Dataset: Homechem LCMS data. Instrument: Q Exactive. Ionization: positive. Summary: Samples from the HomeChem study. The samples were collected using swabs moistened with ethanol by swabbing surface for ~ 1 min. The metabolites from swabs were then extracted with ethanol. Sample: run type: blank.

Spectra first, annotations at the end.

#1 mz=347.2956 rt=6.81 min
m=79.0545 i=15 = C6H7+
m=81.0702 i=82 = C6H9+
m=83.0857 i=14 = C6H11+
m=85.0650 i=34 = C5H9O+
m=85.1012 i=20 = C6H13+
m=89.0600 i=21
m=93.0700 i=56 = C7H9+
m=95.0857 i=100 = C7H11+
m=99.0442 i=23 = C5H7O2+
m=99.0804 i=21 = C6H11O+
m=105.0701 i=31 = C8H9+
m=107.0857 i=59 = C8H11+
m=109.0649 i=15 = C7H9O+
m=109.1014 i=71 = C8H13+
m=111.0804 i=26 = C7H11O+
m=119.0858 i=39 = C9H11+
m=121.1012 i=54
m=123.1168 i=28 = C9H15+
m=125.0964 i=25
m=133.1013 i=34
m=135.1169 i=40 = C10H15+
m=137.0963 i=14 = C9H13O+
m=137.1324 i=26 = C10H17+
m=145.1014 i=21
m=147.1170 i=43
m=149.0961 i=17
m=149.1327 i=41 = C11H17+
m=151.1120 i=17 = C10H15O+
m=159.1169 i=24 = C12H15+
m=161.1327 i=22 = C12H17+
m=163.1482 i=18 = C12H19+
m=173.1329 i=19 = C13H17+
m=175.1120 i=21 = C12H15O+
m=175.1485 i=17 = C13H19+
m=271.2426 i=16 = C20H31+ (loss of C3H8O2)
m=347.2960 i=15 = C23H39O2+ precursor
#2 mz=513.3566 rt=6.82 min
m=81.0702 i=30 = C6H9+
m=83.0859 i=14 = C6H11+
m=93.0699 i=24 = C7H9+
m=95.0856 i=42 = C7H11+
m=105.0698 i=20 = C8H9+
m=107.0857 i=44 = C8H11+
m=109.1013 i=33 = C8H13+
m=119.0857 i=35 = C9H11+
m=121.1012 i=42
m=125.0963 i=20
m=133.1013 i=30
m=135.1171 i=31 = C10H15+
m=145.1015 i=19
m=147.1172 i=29
m=149.1330 i=21 = C11H17+
m=159.1168 i=22 = C12H15+
m=161.1327 i=19 = C12H17+
m=171.1169 i=13 = C13H15+
m=173.1328 i=15 = C13H17+
m=175.1485 i=16 = C13H19+
m=177.1273 i=13 = C12H17O+
m=185.1329 i=32 = C14H17+
m=187.1481 i=23 = C14H19+
m=189.1284 i=17 = C13H17O+
m=189.1640 i=27 = C14H21+
m=191.1796 i=50 = C14H23+
m=203.1433 i=31 = C14H19O+
m=203.1794 i=15 = C15H23+
m=213.1637 i=13 = C16H21+
m=217.1953 i=14 = C16H25+
m=375.3052 i=14 = C28H39+
m=393.3145 i=15 = C28H41O+
m=397.2722 i=14 = C26H37O3+
m=435.3250 i=13 = C30H43O2+ (loss of C2H6O3)
m=453.3366 i=21 = C30H45O3+ (loss of C2H4O2)
m=513.3596 i=100 = C32H49O5+ precursor
#3 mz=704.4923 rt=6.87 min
m=79.0543 i=17 = C6H7+
m=81.0701 i=28 = C6H9+
m=83.0859 i=29 = C6H11+
m=85.0651 i=11 = C5H9O+
m=93.0699 i=17 = C7H9+
m=95.0492 i=15 = C6H7O+
m=95.0857 i=30 = C7H11+
m=97.0650 i=11 = C6H9O+
m=97.1012 i=55 = C7H13+
m=99.0443 i=10 = C5H7O2+
m=105.0702 i=10 = C8H9+
m=107.0859 i=36 = C8H11+
m=109.0649 i=12 = C7H9O+
m=109.1015 i=29 = C8H13+
m=111.0805 i=15 = C7H11O+
m=119.0856 i=12 = C9H11+
m=121.1013 i=23
m=123.1170 i=10 = C9H15+
m=125.0962 i=82
m=133.1010 i=12
m=135.0804 i=14
m=135.1169 i=15 = C10H15+
m=145.1013 i=12
m=149.0962 i=10
m=151.1114 i=12 = C10H15O+
m=153.0913 i=15 = C9H13O2+
m=159.1172 i=12 = C12H15+
m=163.1113 i=9 = C11H15O+
m=171.1014 i=17 = C9H15O3+
m=189.1123 i=65 = C9H17O4+
m=213.1125 i=13 = C11H17O4+
m=227.1280 i=100 = C12H19O4+
m=397.2236 i=26
m=415.2344 i=37 = C21H35O8+
m=481.3545 i=37 = C28H49O6+
m=651.4423 i=24
#4 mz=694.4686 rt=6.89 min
m=79.0545 i=2
m=81.0703 i=4
m=83.0856 i=2
m=86.0966 i=13 = C5H12N+
m=93.0700 i=3
m=95.0855 i=5 = C7H11+
m=97.1013 i=2
m=99.0441 i=1
m=105.0700 i=3
m=107.0858 i=7 = C8H11+
m=109.0647 i=1
m=109.1014 i=4
m=111.0803 i=1
m=119.0856 i=2
m=121.1013 i=2
m=123.0805 i=1
m=123.1170 i=1
m=125.0001 i=6 = C2H6O4P+
m=125.0961 i=3
m=127.0755 i=1
m=133.1013 i=2
m=135.0809 i=2
m=135.1167 i=2
m=145.1011 i=2
m=149.0966 i=3
m=149.1325 i=1
m=151.1122 i=1
m=153.0912 i=2
m=159.1169 i=2
m=161.0965 i=1
m=163.1120 i=1
m=167.1065 i=4
m=173.1329 i=2
m=184.0735 i=100 = C5H15NO4P+
m=201.1649 i=1
m=694.4601 i=11 = C35H69NO10P+ precursor
#5 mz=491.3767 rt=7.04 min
m=79.0544 i=21 = C6H7+
m=81.0701 i=82 = C6H9+
m=83.0858 i=24 = C6H11+
m=91.0539 i=19 = C7H7+
m=93.0700 i=72 = C7H9+
m=95.0856 i=87 = C7H11+
m=99.0440 i=23 = C5H7O2+
m=101.0597 i=33 = C5H9O2+
m=105.0698 i=36 = C8H9+
m=107.0856 i=100 = C8H11+
m=109.0646 i=19 = C7H9O+
m=109.1013 i=87 = C8H13+
m=111.0805 i=34 = C7H11O+
m=119.0856 i=51 = C9H11+
m=121.1014 i=61
m=123.0801 i=19
m=123.1168 i=22 = C9H15+
m=125.0965 i=38
m=131.0858 i=26 = C10H11+
m=133.1012 i=58
m=135.1173 i=39 = C10H15+
m=139.0749 i=18 = C8H11O2+
m=145.1017 i=36
m=147.1169 i=38
m=149.0966 i=31
m=149.1330 i=33 = C11H17+
m=151.1115 i=19 = C10H15O+
m=159.1171 i=46 = C12H15+
m=161.1322 i=18 = C12H17+
m=163.1122 i=24 = C11H15O+
m=167.1067 i=29 = C10H15O2+
m=201.1632 i=20 = C15H21+
m=209.1164 i=20 = C12H17O3+
m=347.2949 i=63 = C23H39O2+
m=455.3484 i=20
m=473.3673 i=37
#6 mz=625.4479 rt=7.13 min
m=81.0702 i=50 = C6H9+
m=83.0857 i=25 = C6H11+
m=93.0700 i=33 = C7H9+
m=95.0857 i=74 = C7H11+
m=105.0701 i=26 = C8H9+
m=107.0855 i=40 = C8H11+
m=109.1014 i=47 = C8H13+
m=119.0857 i=41 = C9H11+
m=121.1013 i=35
m=123.1171 i=19 = C9H15+
m=125.0963 i=21
m=127.1119 i=21 = C8H15O+
m=133.1013 i=24
m=135.1168 i=18 = C10H15+
m=137.1326 i=25 = C10H17+
m=143.0857 i=23 = C11H11+
m=145.1014 i=33
m=147.1169 i=32
m=155.1433 i=29 = C10H19O+
m=157.1011 i=24 = C12H13+
m=159.1167 i=28 = C12H15+
m=169.1011 i=18 = C13H13+
m=171.1171 i=30 = C13H15+
m=173.1327 i=39 = C13H17+
m=175.1119 i=19 = C12H15O+
m=185.1331 i=17 = C14H17+
m=199.1484 i=47 = C15H19+
m=215.1438 i=21 = C15H19O+
m=223.1487 i=21 = C17H19+
m=227.1799 i=21 = C17H23+
m=229.1595 i=25 = C16H21O+
m=265.1957 i=25 = C20H25+
m=319.2431 i=24 = C24H31+
m=419.3311 i=71 = C30H43O+
m=437.3424 i=100 = C30H45O2+
m=625.4490 i=38 = C39H61O6+ precursor
#7 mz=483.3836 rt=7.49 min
m=79.0547 i=4 = C6H7+
m=81.0700 i=18 = C6H9+
m=83.0860 i=8 = C6H11+
m=85.0652 i=5 = C5H9O+
m=93.0701 i=6 = C7H9+
m=95.0495 i=6 = C6H7O+
m=95.0858 i=15 = C7H11+
m=97.0653 i=11 = C6H9O+
m=97.1015 i=7 = C7H13+
m=99.0444 i=4 = C5H7O2+
m=105.0702 i=8 = C8H9+
m=107.0859 i=11 = C8H11+
m=109.0652 i=3 = C7H9O+
m=109.1014 i=12 = C8H13+
m=111.0443 i=6 = C6H7O2+
m=111.0809 i=7 = C7H11O+
m=119.0858 i=4 = C9H11+
m=121.1017 i=9
m=123.0810 i=4
m=123.1173 i=5 = C9H15+
m=125.0601 i=5 = C7H9O2+
m=125.0964 i=5
m=131.0861 i=3 = C10H11+
m=133.1016 i=5
m=135.1178 i=9 = C10H15+
m=137.0968 i=3 = C9H13O+
m=145.1021 i=7
m=147.1176 i=8
m=149.0965 i=5
m=163.1128 i=5 = C11H15O+
m=175.1128 i=4 = C12H15O+
m=193.1238 i=6
m=203.1812 i=3
m=327.2912 i=3 = C20H39O3+
m=465.3595 i=5
m=483.3846 i=100 = C32H51O3+ precursor
#8 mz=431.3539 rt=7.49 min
m=79.0545 i=15 = C6H7+
m=81.0701 i=100 = C6H9+
m=83.0857 i=8 = C6H11+
m=85.0649 i=11 = C5H9O+
m=91.0543 i=9 = C7H7+
m=93.0700 i=26 = C7H9+
m=95.0856 i=62 = C7H11+
m=97.1013 i=8 = C7H13+
m=99.0441 i=11 = C5H7O2+
m=99.0804 i=7 = C6H11O+
m=105.0700 i=17 = C8H9+
m=107.0857 i=42 = C8H11+
m=109.0650 i=7 = C7H9O+
m=109.1014 i=33 = C8H13+
m=119.0857 i=17 = C9H11+
m=121.1013 i=34
m=123.0806 i=19
m=123.1172 i=16 = C9H15+
m=125.0963 i=27
m=131.0858 i=8 = C10H11+
m=133.1013 i=25
m=135.0804 i=7
m=135.1167 i=18 = C10H15+
m=137.1324 i=14 = C10H17+
m=145.1011 i=12
m=147.1168 i=17
m=149.1329 i=16 = C11H17+
m=151.1122 i=7 = C10H15O+
m=159.1174 i=13 = C12H15+
m=161.1326 i=15 = C12H17+
m=163.1485 i=10 = C12H19+
m=173.1327 i=9 = C13H17+
m=175.1478 i=8 = C13H19+
m=177.1636 i=8 = C13H21+
m=189.1640 i=7 = C14H21+
m=201.1634 i=9 = C15H21+
#9 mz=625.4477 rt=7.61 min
m=81.0702 i=53 = C6H9+
m=83.0857 i=34 = C6H11+
m=93.0701 i=42 = C7H9+
m=95.0856 i=100 = C7H11+
m=97.1013 i=38 = C7H13+
m=105.0698 i=36 = C8H9+
m=107.0857 i=76 = C8H11+
m=109.1014 i=70 = C8H13+
m=119.0857 i=38 = C9H11+
m=121.0652 i=23 = C8H9O+
m=121.1012 i=46
m=123.1170 i=30 = C9H15+
m=131.0856 i=26 = C10H11+
m=133.1012 i=26
m=135.0806 i=32
m=135.1169 i=22 = C10H15+
m=137.1326 i=55 = C10H17+
m=145.1014 i=40
m=147.0805 i=23 = C10H11O+
m=147.1167 i=30
m=157.1016 i=29 = C12H13+
m=159.1170 i=35 = C12H15+
m=161.0963 i=21 = C11H13O+
m=171.1166 i=22 = C13H15+
m=173.0965 i=24 = C12H13O+
m=173.1325 i=21 = C13H17+
m=201.1275 i=22 = C14H17O+
m=215.1437 i=31 = C15H19O+
m=227.1444 i=20 = C16H19O+
m=229.1589 i=24 = C16H21O+
m=241.1592 i=21 = C17H21O+
m=253.1956 i=25 = C19H25+
m=299.2009 i=38 = C20H27O2+
m=437.3412 i=33 = C30H45O2+
m=607.4355 i=34 = C39H59O5+ (loss of H2O)
m=625.4481 i=79 = C39H61O6+ precursor
#10 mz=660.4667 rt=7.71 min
m=79.0545 i=6 = C6H7+
m=81.0702 i=17 = C6H9+
m=83.0858 i=13 = C6H11+
m=85.1013 i=4
m=93.0701 i=10 = C7H9+
m=95.0858 i=11 = C7H11+
m=97.1013 i=53 = C7H13+
m=105.0701 i=4
m=107.0855 i=17 = C8H11+
m=109.0652 i=4
m=109.1016 i=14 = C8H13+
m=119.0859 i=7 = C9H11+
m=121.1010 i=6
m=123.0804 i=5
m=123.1167 i=4
m=125.0962 i=63
m=135.0805 i=9
m=137.0965 i=3
m=143.1072 i=4 = C8H15O2+
m=149.0965 i=3
m=149.1328 i=3
m=153.0914 i=13 = C9H13O2+
m=157.1013 i=4
m=159.1175 i=5 = C12H15+
m=171.1018 i=17 = C9H15O3+
m=173.1326 i=3
m=189.1123 i=58 = C9H17O4+
m=227.1280 i=100 = C12H19O4+
m=245.1389 i=11 = C12H21O5+
m=285.2429 i=4
m=397.2224 i=34
m=415.2333 i=24 = C21H35O8+
m=437.3273 i=3
m=455.3368 i=38 = C26H47O6+
m=483.3725 i=4
m=625.4312 i=22 = C35H61O9+ (loss of H2O + NH3)
#11 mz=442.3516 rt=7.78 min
m=79.0545 i=11 = C6H7+
m=81.0702 i=26 = C6H9+
m=83.0494 i=5 = C5H7O+
m=83.0857 i=21 = C6H11+
m=85.0652 i=3
m=93.0701 i=12 = C7H9+
m=95.0856 i=30 = C7H11+
m=97.0650 i=100 = C6H9O+
m=97.1012 i=20 = C7H13+
m=99.0808 i=3
m=105.0697 i=4 = C8H9+
m=107.0856 i=15 = C8H11+
m=109.1013 i=22 = C8H13+
m=111.0805 i=4 = C7H11O+
m=111.1169 i=8 = C8H15+
m=113.0598 i=5 = C6H9O2+
m=115.0754 i=7 = C6H11O2+
m=119.0858 i=3
m=121.1013 i=28
m=123.1170 i=7 = C9H15+
m=125.0599 i=93 = C7H9O2+
m=127.1119 i=3
m=133.1009 i=3
m=135.1168 i=26 = C10H15+
m=137.1322 i=4
m=143.0705 i=56 = C7H11O3+
m=145.1010 i=4
m=149.1326 i=10 = C11H17+
m=163.1483 i=6 = C12H19+
m=165.1637 i=3
m=247.2417 i=15 = C18H31+
m=265.2530 i=45 = C18H33O+
m=371.2956 i=4
m=389.3048 i=4 = C25H41O3+ (loss of 2 H2O + NH3)
m=407.3173 i=4 = C25H43O4+ (loss of H2O + NH3)
m=425.3262 i=8 = C25H45O5+ (loss of NH3)
#12 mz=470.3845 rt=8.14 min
m=79.0545 i=12 = C6H7+
m=81.0701 i=49 = C6H9+
m=85.0287 i=10 = C4H5O2+
m=85.0652 i=3
m=87.0439 i=3
m=91.0543 i=10 = C7H7+
m=93.0700 i=15 = C7H9+
m=95.0493 i=9 = C6H7O+
m=95.0856 i=26 = C7H11+
m=97.0285 i=3
m=99.0442 i=19 = C5H7O2+
m=103.0390 i=7 = C4H7O3+
m=105.0701 i=14 = C8H9+
m=107.0491 i=3
m=107.0858 i=18 = C8H11+
m=109.0647 i=7 = C7H9O+
m=109.1014 i=30 = C8H13+
m=111.0444 i=5 = C6H7O2+
m=113.0596 i=8 = C6H9O2+
m=113.0968 i=3
m=119.0856 i=100 = C9H11+
m=123.0807 i=4
m=123.1171 i=10 = C9H15+
m=125.0960 i=3
m=133.1013 i=60
m=135.0797 i=3
m=135.1170 i=5 = C10H15+
m=137.0962 i=67 = C9H13O+
m=141.0547 i=35 = C7H9O3+
m=151.1118 i=26 = C10H15O+
m=155.1068 i=11 = C9H15O2+
m=161.0966 i=32 = C11H13O+
m=179.1068 i=93 = C11H15O2+
m=197.1175 i=24 = C11H17O3+
m=277.3483 i=2
m=339.9082 i=3
#13 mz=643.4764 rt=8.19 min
m=79.0545 i=13 = C6H7+
m=81.0700 i=25 = C6H9+
m=83.0857 i=25 = C6H11+
m=85.1013 i=9 = C6H13+
m=88.0064 i=5
m=93.0700 i=6 = C7H9+
m=95.0856 i=27 = C7H11+
m=97.1013 i=81 = C7H13+
m=105.0702 i=7 = C8H9+
m=107.0858 i=31 = C8H11+
m=109.1011 i=19 = C8H13+
m=111.0799 i=9 = C7H11O+
m=119.0857 i=7 = C9H11+
m=123.1170 i=6 = C9H15+
m=125.0960 i=100
m=133.1009 i=9
m=135.0800 i=13
m=143.1065 i=12 = C8H15O2+
m=153.0909 i=20 = C9H13O2+
m=153.1278 i=6 = C10H17O+
m=171.1019 i=20 = C9H15O3+
m=189.1124 i=72 = C9H17O4+
m=227.1282 i=59 = C12H19O4+
m=245.1384 i=15 = C12H21O5+
m=306.1399 i=6
m=313.2750 i=28 = C19H37O3+
m=317.1719 i=26
m=369.2280 i=49 = C20H33O6+
m=387.2394 i=38 = C20H35O7+
m=455.3709 i=21
m=483.3682 i=33 = C28H51O6+
m=499.0864 i=5
m=578.1776 i=6
m=625.4685 i=39 = C36H65O8+ (loss of H2O)
#14 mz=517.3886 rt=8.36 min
m=81.0698 i=4 = C6H9+
m=87.0587 i=3
m=98.9406 i=3
m=119.0851 i=4 = C9H11+
m=235.1305 i=11 = C12H20NaO3+
m=261.1465 i=100 = C14H22NaO3+
m=460.5602 i=3
m=517.3892 i=82 = C30H54NaO5+ precursor
#15 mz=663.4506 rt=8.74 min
m=149.8673 i=1
m=251.0465 i=2
m=307.1100 i=1
m=327.0783 i=30 = C18H16O4P+
m=383.0911 i=2
m=383.1411 i=49 = C22H24O4P+
m=439.2038 i=71 = C26H32O4P+
m=495.2663 i=100 = C30H40O4P+
m=551.3288 i=40 = C34H48O4P+
m=607.3921 i=27 = C38H56O4P+ (loss of C4H8)
m=663.4595 i=7 = C42H64O4P+ precursor
#16 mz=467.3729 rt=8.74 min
m=79.0546 i=5 = C6H7+
m=81.0702 i=43 = C6H9+
m=83.0857 i=15 = C6H11+
m=85.0649 i=23 = C5H9O+
m=85.1015 i=17 = C6H13+
m=91.0543 i=8 = C7H7+
m=93.0697 i=9 = C7H9+
m=95.0492 i=11 = C6H7O+
m=95.0856 i=39 = C7H11+
m=97.1014 i=6 = C7H13+
m=99.0434 i=5 = C5H7O2+
m=105.0701 i=18 = C8H9+
m=107.0853 i=11 = C8H11+
m=109.0650 i=4 = C7H9O+
m=109.1013 i=100 = C8H13+
m=113.0598 i=6 = C6H9O2+
m=119.0857 i=16 = C9H11+
m=121.1015 i=4
m=123.0806 i=13
m=123.1167 i=5 = C9H15+
m=133.1010 i=11
m=135.0809 i=9
m=137.0960 i=5 = C9H13O+
m=137.1325 i=6 = C10H17+
m=147.1167 i=22
m=149.0963 i=28
m=151.1119 i=18 = C10H15O+
m=155.1066 i=7 = C9H15O2+
m=157.1017 i=6 = C12H13+
m=165.1277 i=11 = C11H17O+
m=167.1065 i=5 = C10H15O2+
m=173.1172 i=13 = C9H17O3+
m=175.1121 i=29 = C12H15O+
m=193.1226 i=67 = C12H17O2+
m=223.1926 i=3
m=467.3730 i=58 = C28H51O5+ precursor

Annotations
1 (347.2956): Ion formula C23H39O2+; adduct and structure open. Confidence 0.99.
2 (513.3566): The ion is best explained as C32H49O5+.
3 (704.4923): C37H70NO11+; most likely C37H66O11 as [M+NH4]+. No structure assigned. Confidence 0.99.
4 (694.4686): Ion formula C35H69NO10P+; adduct and structure open.
5 (491.3767): Precursor ion composition C30H51O5+; no structure assigned.
6 (625.4479): Ion formula C39H61O6+; adduct and structure open.
7 (483.3836): Ion formula C32H51O3+; adduct and structure open.
Structure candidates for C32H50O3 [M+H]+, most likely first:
dotriaconta-16,28-dien-2,4,31-triyne-1,6,30-triol, C#CC(O)C=CCCCCCCCCCCC=CCCCCCCCCCC(O)C#CC#CCO: 0.04
CC(=O)C1C(=O)C2(C)C(C)C3C(=O)C4C(C)CCC(C5CCCCC5)C4CC3(C)CC2(C)CC1C: 0.03
CCCC1CC(CCC)C2CC3(C)CC4(C)CC(C)=C(C(C)=O)C(=O)C4(C)C(C)C3C(=O)C2C1C: 0.03
not listed: 0.90
8 (431.3539): Ion formula C28H47O3+; adduct and structure open.
9 (625.4477): Ion formula probably C39H61O6+. Confidence 0.77.
10 (660.4667): C35H66NO10+; most likely C35H62O10 as [M+NH4]+. No structure assigned.
11 (442.3516): C25H48NO5+; most likely C25H44O5 as [M+NH4]+. No structure assigned.
12 (470.3845): Ion formula probably C27H52NO5+. Confidence 0.77.
13 (643.4764): C36H67O9+; most likely C36H66O9 as [M+H]+. No structure assigned. Confidence 0.98.
14 (517.3886): C30H54NaO5+; most likely C30H54O5 as [M+Na]+. No structure assigned.
15 (663.4506): Ion formula C42H64O4P+; adduct and structure open. Confidence 1.00.
16 (467.3729): Formula C28H50O5 ([M+H]+), rings plus double bonds: 4. No structure assigned.
